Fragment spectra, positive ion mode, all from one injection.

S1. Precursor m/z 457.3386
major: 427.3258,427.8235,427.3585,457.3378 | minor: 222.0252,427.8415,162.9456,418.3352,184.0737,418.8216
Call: No annotation. Eluted at 8.2 min.

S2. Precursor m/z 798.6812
major: 780.6713 [C47H90NO7+],798.6807 [precursor],618.6150 [C41H80NO2+],264.2663 | minor: 600.6101 [C41H78NO+],636.6270 [C41H82NO3+],184.0711,250.2511
Call: C47H92NO8+; most likely C47H91NO8 as [M+H]+. No structure assigned. Likely class: Sphingolipids. Eluted at 8.2 min.

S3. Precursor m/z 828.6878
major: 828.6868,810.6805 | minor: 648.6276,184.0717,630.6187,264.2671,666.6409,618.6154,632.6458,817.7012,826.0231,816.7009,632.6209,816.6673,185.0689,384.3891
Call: No confident match or formula. Eluted at 8.2 min.

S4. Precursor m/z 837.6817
major: 837.6810 [precursor],778.6082 [C44H86NNaO6P+] | minor: 654.6150,835.0059
Call: [M+Na]+ of SM 42:1;O2, C47H95N2O6P. Eluted at 8.2 min.

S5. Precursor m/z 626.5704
major: 591.5342 [C38H71O4+],626.5726 [precursor],327.2895 [C20H39O3+],339.2892 [C21H39O3+],609.5337 | minor: 313.2756,353.3059 [C22H41O3+],341.2998
Call: Head-group and chain ions give diacylglycerol: DG 17:0_18:1, C38H72O5, [M+NH4]+. Eluted at 8.2 min.

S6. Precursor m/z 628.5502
major: 628.5510 [precursor],411.3474 [C25H47O4+],383.3151 [C23H43O4+],467.4087 [C29H55O4+],439.3783 [C27H51O4+] | minor: 593.5428,355.2843 [C21H39O4+],183.1739 [C12H23O+],495.4358,611.3550,155.1452
Call: Level 3: TG 34:0 | C37H70O6 | [M+NH4]+. Eluted at 8.3 min.

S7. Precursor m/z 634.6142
major: 616.6003 [C41H78NO2+],262.2520 [C18H32N+],634.6135 [precursor] | minor: 598.5915 [C41H76NO+],280.2623 [C18H34NO+],250.2528,586.5881
Call: C41H80NO3+; most likely C41H79NO3 as [M+H]+. No structure assigned. Eluted at 8.3 min.

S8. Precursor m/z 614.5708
major: 579.5340 [C37H71O4+],614.5692 [precursor],313.2729 [C19H37O3+],341.3044 [C21H41O3+] | minor: 597.5392
Call: Level 3: DG 16:0_18:0 | C37H72O5 | [M+NH4]+. Eluted at 8.4 min.

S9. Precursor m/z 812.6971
major: 794.6844 [C48H92NO7+],812.6874 [precursor],632.6306 [C42H82NO2+],264.2667 [C18H34N+] | minor: 614.6254 [C42H80NO+],650.6417,282.2785 [C18H36NO+],184.0722
Call: Level 3: C48H93NO8 | [M+H]+ | HexCer 18:1;O2/24:0 or isomer. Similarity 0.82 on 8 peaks. Eluted at 8.4 min.

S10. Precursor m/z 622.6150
major: 604.6015 [C40H78NO2+],264.2680 [C18H34N+],622.6125 [precursor] | minor: 586.5901 [C40H76NO+],236.2369 [C16H30N+],282.2801 [C18H36NO+],252.2672,574.5947,250.2526
Call: Level 3: Cer 18:1;O2/22:0 | C40H79NO3 | [M+H]+. Eluted at 8.5 min.

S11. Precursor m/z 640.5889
major: 605.5485 [C39H73O4+],640.5866 [precursor],341.3045 [C21H41O3+],339.2883 [C21H39O3+] | minor: 623.5587
Call: C39H78NO5+; most likely C39H74O5 as [M+NH4]+. No structure assigned. Eluted at 8.5 min.

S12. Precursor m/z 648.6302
major: 630.6178 [C42H80NO2+],264.2682 [C18H34N+],648.6279 [precursor] | minor: 612.6078 [C42H78NO+],282.2798 [C18H36NO+],252.2667,600.6049
Call: Lipid: Cer 18:1;O2/24:1 (C42H81NO3, [M+H]+). Eluted at 8.5 min.

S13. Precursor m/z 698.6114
major: 369.3518 [C27H45+],698.6089 [precursor] | minor: 663.5692 [C45H75O3+],295.2256 [C18H31O3+],161.1313,277.2140,243.2090,680.6042
Call: C45H80NO4+; most likely C45H76O4 as [M+NH4]+. No structure assigned. Eluted at 8.5 min.

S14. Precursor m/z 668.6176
major: 633.5830 [C41H77O4+],650.6400,369.3381 [C23H45O3+],339.2888 [C21H39O3+] | minor: 651.5995,395.3082,651.6400,651.5674,632.6128,265.2451,437.3539,282.2823,563.5189,395.3350
Call: diacylglycerol; DG 18:1_20:0; C41H78O5; [M+NH4]+. Eluted at 8.6 min.

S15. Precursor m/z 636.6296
major: 618.6177 [C41H80NO2+],264.2682 [C18H34N+],636.6290 [precursor] | minor: 600.6050 [C41H78NO+],250.2518 [C17H32N+],282.2784 [C18H36NO+],252.2677,588.6064
Call: [M+H]+ of Cer 18:1;O2/23:0, C41H81NO3 (rule-based lipid annotation). Eluted at 8.7 min.

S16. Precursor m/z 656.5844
major: 656.5811 [precursor],439.3777 [C27H51O4+],383.3131 [C23H43O4+],495.4395 [C31H59O4+],411.3465 [C25H47O4+] | minor: 467.4103 [C29H55O4+],523.4716 [C33H63O4+],551.5079,591.3670,183.1680,355.2831,639.5290,239.2321
Call: triacylglycerol; TG 36:0; C39H74O6; [M+NH4]+. Eluted at 8.7 min.

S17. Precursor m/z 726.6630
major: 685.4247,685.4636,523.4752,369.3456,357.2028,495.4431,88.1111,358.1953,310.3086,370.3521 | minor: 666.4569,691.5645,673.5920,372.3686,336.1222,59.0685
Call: Unassigned. Eluted at 8.7 min.

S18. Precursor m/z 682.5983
major: 682.5987 [precursor],409.3300 [C25H45O4+],383.3155 [C23H43O4+],665.4564,577.5202 [C37H69O4+] | minor: 549.4874 [C35H65O4+],437.3633 [C27H49O4+],465.3963,521.4572 [C33H61O4+],411.3480 [C25H47O4+],493.4245 [C31H57O4+],609.3973,553.3408,495.4406 [C31H59O4+],665.5773,381.2986 [C23H41O4+],608.3901,496.2687,664.6679,497.2766,552.3378,467.4106,605.5557,439.3872,239.2401,647.6092,497.2497,441.2013
Call: Level 3: TG 38:1 | C41H76O6 | [M+NH4]+. Eluted at 8.8 min.

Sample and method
This injection: run type: pooled QC; method: positive mode QTOF
Project: Metabolomics Workbench ST000680 - GNPS - Functional genomics study on Non Alcoholic fatty liver disease (NAFLD) - part III
